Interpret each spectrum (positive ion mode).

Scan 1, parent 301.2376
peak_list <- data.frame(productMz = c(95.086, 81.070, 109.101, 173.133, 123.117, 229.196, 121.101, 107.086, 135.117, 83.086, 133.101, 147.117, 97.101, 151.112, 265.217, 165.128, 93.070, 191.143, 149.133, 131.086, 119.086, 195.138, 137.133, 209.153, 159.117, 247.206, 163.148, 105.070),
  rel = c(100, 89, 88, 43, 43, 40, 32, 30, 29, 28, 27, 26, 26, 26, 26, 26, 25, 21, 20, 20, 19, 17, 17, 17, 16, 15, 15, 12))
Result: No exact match. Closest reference: 8-hydroxy-8-(3-octyloxiran-2-yl)octanoic acid, CCCCCCCCC1OC1C(O)CCCCCCC(=O)O ([M+H]+ 315.2530), shifted by -14.0157 (-CH2). So [M+H]+ of C17H32O4. The scaffold is a hypothesis. Observed at 4.1 min.
Fragment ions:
265.217 C17H29O2+ (2 H2O lost)
247.206 C17H27O+ (3 H2O lost)
229.196 C17H25+ (H8O4 lost)
163.148 C12H19+ (C5H14O4 lost)
159.117 C12H15+ (C5H18O4 lost)
149.133 C11H17+ (C6H16O4 lost)
147.117 C11H15+ (C6H18O4 lost)
137.133 C10H17+ (C7H16O4 lost)
135.117 C10H15+ (C7H18O4 lost)
133.101 C10H13+ (C7H20O4 lost)
131.086 C10H11+ (C7H22O4 lost)
123.117 C9H15+ (C8H18O4 lost)
121.101 C9H13+ (C8H20O4 lost)
119.086 C9H11+ (C8H22O4 lost)
109.101 C8H13+ (C9H20O4 lost)
107.086 C8H11+ (C9H22O4 lost)
105.070 C8H9+ (C9H24O4 lost)
97.101 C7H13+
95.086 C7H11+
93.070 C7H9+
83.086 C6H11+
81.070 C6H9+

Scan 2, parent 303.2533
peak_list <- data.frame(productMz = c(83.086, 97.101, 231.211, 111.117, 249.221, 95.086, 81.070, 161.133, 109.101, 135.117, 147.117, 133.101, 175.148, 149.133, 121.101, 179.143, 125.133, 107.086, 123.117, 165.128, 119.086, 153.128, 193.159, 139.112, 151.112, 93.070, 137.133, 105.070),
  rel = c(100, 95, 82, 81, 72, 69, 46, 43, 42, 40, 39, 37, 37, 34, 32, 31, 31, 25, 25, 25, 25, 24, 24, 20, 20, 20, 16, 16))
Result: C17H35O4+; most likely C17H34O4 as [M+H]+. No structure assigned. Observed at 4.1 min.
Fragment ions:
249.221 C17H29O+ (3 H2O lost)
231.211 C17H27+ (H8O4 lost)
165.128 C11H17O+ (C6H18O3 lost)
161.133 C12H17+ (C5H18O4 lost)
153.128 C10H17O+ (C7H18O3 lost)
151.112 C10H15O+ (C7H20O3 lost)
149.133 C11H17+ (C6H18O4 lost)
147.117 C11H15+ (C6H20O4 lost)
139.112 C9H15O+ (C8H20O3 lost)
137.133 C10H17+ (C7H18O4 lost)
135.117 C10H15+ (C7H20O4 lost)
133.101 C10H13+ (C7H22O4 lost)
125.133 C9H17+ (C8H18O4 lost)
123.117 C9H15+ (C8H20O4 lost)
121.101 C9H13+ (C8H22O4 lost)
119.086 C9H11+ (C8H24O4 lost)
111.117 C8H15+ (C9H20O4 lost)
109.101 C8H13+ (C9H22O4 lost)
107.086 C8H11+ (C9H24O4 lost)
105.070 C8H9+ (C9H26O4 lost)
97.101 C7H13+
95.086 C7H11+
93.070 C7H9+
83.086 C6H11+
81.070 C6H9+

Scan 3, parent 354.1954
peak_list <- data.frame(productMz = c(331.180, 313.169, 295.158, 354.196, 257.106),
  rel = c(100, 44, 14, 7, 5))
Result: No confident match or formula. Observed at 3.9 min.

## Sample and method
Species: Bacillus subtilis
MS platform: Q Exactive
Data set: Bacillus-Fungus interaction IV
Accession: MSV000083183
